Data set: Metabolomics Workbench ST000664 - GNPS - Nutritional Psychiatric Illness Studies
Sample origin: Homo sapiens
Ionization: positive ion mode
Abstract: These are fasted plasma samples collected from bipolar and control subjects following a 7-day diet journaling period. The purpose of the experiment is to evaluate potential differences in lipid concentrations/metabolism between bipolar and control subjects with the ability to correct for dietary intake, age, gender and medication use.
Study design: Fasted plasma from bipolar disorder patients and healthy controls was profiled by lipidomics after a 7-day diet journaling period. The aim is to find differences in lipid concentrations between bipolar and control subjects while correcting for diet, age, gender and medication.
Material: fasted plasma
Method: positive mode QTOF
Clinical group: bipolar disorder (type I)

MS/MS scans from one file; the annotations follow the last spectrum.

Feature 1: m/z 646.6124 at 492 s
moz=628.5998, h=100.0, assignment=C42H78NO2+ (H2O lost); moz=646.6072, h=23.6, assignment=C42H80NO3+ (precursor); moz=262.2518, h=22.8, assignment=C18H32N+; moz=264.2682, h=18.9, assignment=C18H34N+; moz=610.5889, h=11.4, assignment=C42H76NO+ (2 H2O lost); moz=280.2620, h=3.3; moz=282.2777, h=3.0; moz=598.5839, h=2.3; moz=250.2522, h=2.2; moz=252.2717, h=1.9
Feature 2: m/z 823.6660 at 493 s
moz=823.6633, h=100.0, assignment=C46H93N2NaO6P+ (precursor); moz=764.5904, h=24.0, assignment=C43H84NNaO6P+ (C3H9N lost); moz=640.5989, h=12.0; moz=821.0200, h=0.6
Feature 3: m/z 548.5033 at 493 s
moz=419.3511, h=100.0, assignment=C27H47O3+; moz=475.4130, h=83.0, assignment=C31H55O3+ (C4H11N lost); moz=149.0600, h=69.5, assignment=C9H9O2+; moz=548.5021, h=46.4, assignment=C35H66NO3+ (precursor); moz=167.0705, h=41.8, assignment=C9H11O3+; moz=107.0500, h=24.2, assignment=C7H7O+; moz=531.4775, h=22.7, assignment=C35H63O3+ (NH3 lost); moz=163.1118, h=13.2, assignment=C11H15O+; moz=205.1221, h=8.1, assignment=C13H17O2+; moz=219.1745, h=7.4, assignment=C15H23O+; moz=121.0655, h=2.5; moz=57.0719, h=1.5; moz=418.0125, h=1.4; moz=473.8935, h=1.2; moz=223.1333, h=1.2; moz=359.3296, h=1.1; moz=71.0872, h=1.1; moz=85.1019, h=1.1
Feature 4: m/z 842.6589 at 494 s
moz=842.6579, h=100.0, assignment=C48H93NO8P+ (precursor); moz=784.5817, h=21.5, assignment=C44H83NO8P+ (C4H10 lost); moz=184.0732, h=14.0, assignment=C5H15NO4P+; moz=835.6543, h=2.1; moz=783.5750, h=1.3; moz=823.6635, h=1.1; moz=185.0785, h=0.8; moz=783.6421, h=0.5
Feature 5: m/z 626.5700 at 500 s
moz=591.5328, h=100.0, assignment=C38H71O4+ (H2O + NH3 lost); moz=626.5714, h=26.0, assignment=C38H76NO5+ (precursor); moz=339.2888, h=18.3, assignment=C21H39O3+; moz=327.2896, h=18.3, assignment=C20H39O3+; moz=609.5457, h=4.0, assignment=C38H73O5+ (NH3 lost); moz=313.2713, h=3.5; moz=353.3029, h=3.3; moz=341.3051, h=2.8; moz=325.2736, h=2.7
Feature 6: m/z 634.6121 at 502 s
moz=616.6018, h=100.0, assignment=C41H78NO2+ (H2O lost); moz=634.6139, h=22.2, assignment=C41H80NO3+ (precursor); moz=262.2531, h=22.1, assignment=C18H32N+; moz=250.2524, h=13.8, assignment=C17H32N+; moz=598.5885, h=11.2, assignment=C41H76NO+ (2 H2O lost); moz=264.2691, h=7.0, assignment=C18H34N+; moz=280.2643, h=3.5; moz=586.5897, h=1.7; moz=268.2637, h=1.3; moz=354.3785, h=1.3; moz=282.2775, h=1.3; moz=614.6460, h=1.2
Feature 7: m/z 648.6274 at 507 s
moz=630.6145, h=100.0, assignment=C42H80NO2+ (H2O lost); moz=648.6259, h=43.3, assignment=C42H82NO3+ (precursor); moz=264.2683, h=41.2, assignment=C18H34N+; moz=550.6301, h=13.1, assignment=C38H80N+ (C4H2O3 lost); moz=612.6099, h=8.0, assignment=C42H78NO+ (2 H2O lost); moz=282.2798, h=6.4, assignment=C18H36NO+; moz=252.2682, h=5.1, assignment=C17H34N+; moz=600.6042, h=2.9; moz=631.5753, h=1.2
Feature 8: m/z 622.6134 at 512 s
moz=604.6014, h=100.0, assignment=C40H78NO2+ (H2O lost); moz=264.2686, h=53.7, assignment=C18H34N+; moz=622.6122, h=21.7, assignment=C40H80NO3+ (precursor); moz=586.5898, h=13.2, assignment=C40H76NO+ (2 H2O lost); moz=282.2789, h=9.0, assignment=C18H36NO+; moz=252.2683, h=5.4, assignment=C17H34N+; moz=574.5914, h=3.3; moz=236.2374, h=2.9; moz=250.2525, h=2.4; moz=340.3576, h=1.8; moz=602.6707, h=1.1
Feature 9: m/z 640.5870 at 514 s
moz=605.5498, h=100.0, assignment=C39H73O4+ (H2O + NH3 lost); moz=341.3046, h=27.3, assignment=C21H41O3+; moz=339.2890, h=25.1, assignment=C21H39O3+; moz=640.5850, h=24.6, assignment=C39H78NO5+ (precursor); moz=623.5589, h=4.6, assignment=C39H75O5+ (NH3 lost); moz=265.2555, h=1.1; moz=367.3183, h=1.1
Feature 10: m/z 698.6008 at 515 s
moz=369.3513, h=100.0, assignment=C27H45+; moz=698.6055, h=53.5, assignment=C45H80NO4+ (precursor); moz=663.5685, h=11.9, assignment=C45H75O3+ (H2O + NH3 lost); moz=295.2270, h=9.4, assignment=C18H31O3+; moz=277.2158, h=3.7; moz=161.1314, h=3.1; moz=147.1171, h=2.7; moz=243.2095, h=1.8; moz=135.1164, h=1.7; moz=257.2276, h=1.7; moz=149.1330, h=1.6; moz=203.1787, h=1.6; moz=259.2420, h=1.5; moz=287.2709, h=1.4; moz=233.2278, h=1.4; moz=175.1488, h=1.4; moz=215.1758, h=1.3; moz=662.6506, h=1.2
Feature 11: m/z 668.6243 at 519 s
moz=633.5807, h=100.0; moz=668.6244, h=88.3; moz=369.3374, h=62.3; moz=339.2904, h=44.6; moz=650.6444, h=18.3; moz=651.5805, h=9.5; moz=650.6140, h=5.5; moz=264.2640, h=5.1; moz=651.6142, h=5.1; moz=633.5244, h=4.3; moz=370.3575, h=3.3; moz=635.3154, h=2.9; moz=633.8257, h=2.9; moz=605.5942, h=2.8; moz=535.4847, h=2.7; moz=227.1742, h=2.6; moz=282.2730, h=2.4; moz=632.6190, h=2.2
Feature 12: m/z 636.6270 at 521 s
moz=618.6158, h=100.0, assignment=C41H80NO2+ (H2O lost); moz=264.2681, h=33.5, assignment=C18H34N+; moz=636.6281, h=20.7, assignment=C41H82NO3+ (precursor); moz=278.2835, h=15.5, assignment=C19H36N+; moz=600.6054, h=10.5, assignment=C41H78NO+ (2 H2O lost); moz=282.2791, h=4.8, assignment=C18H36NO+; moz=252.2677, h=3.1; moz=588.6049, h=3.0; moz=296.2957, h=2.5; moz=266.2851, h=1.2; moz=354.3745, h=1.2; moz=250.2518, h=1.1

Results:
1 (646.6124): Likely formula C42H79NO3 ([M+H]+, ion C42H80NO3+).
2 (823.6660): Lipid SM 41:1;O2 (C46H93N2O6P, [M+Na]+); chains and positions are not fixed.
3 (548.5033): The ion is C35H66NO3+.
4 (842.6589): [M+H]+ of PC 40:2, C48H92NO8P (rule-based lipid annotation).
5 (626.5700): Likely formula C38H72O5 ([M+NH4]+, ion C38H76NO5+).
6 (634.6121): Likely formula C41H79NO3 ([M+H]+, ion C41H80NO3+).
7 (648.6274): Lipid: Cer 18:1;O2/24:1 (C42H81NO3, [M+H]+). Double-bond positions are not determined.
8 (622.6134): Head-group and chain ions give ceramide: Cer 18:1;O2/22:0, C40H79NO3, [M+H]+.
9 (640.5870): DG 18:0_18:1, C39H74O5, [M+NH4]+; diacylglycerol by its class-specific fragments. Chain lengths come from the fragments; sn-positions and double-bond positions are open.
10 (698.6008): Likely formula C45H76O4 ([M+NH4]+, ion C45H80NO4+).
11 (668.6243): Not annotated.
12 (636.6270): [M+H]+ of Cer 41:1;O2, C41H81NO3 (rule-based lipid annotation). Sum composition; the individual chains are not resolved.
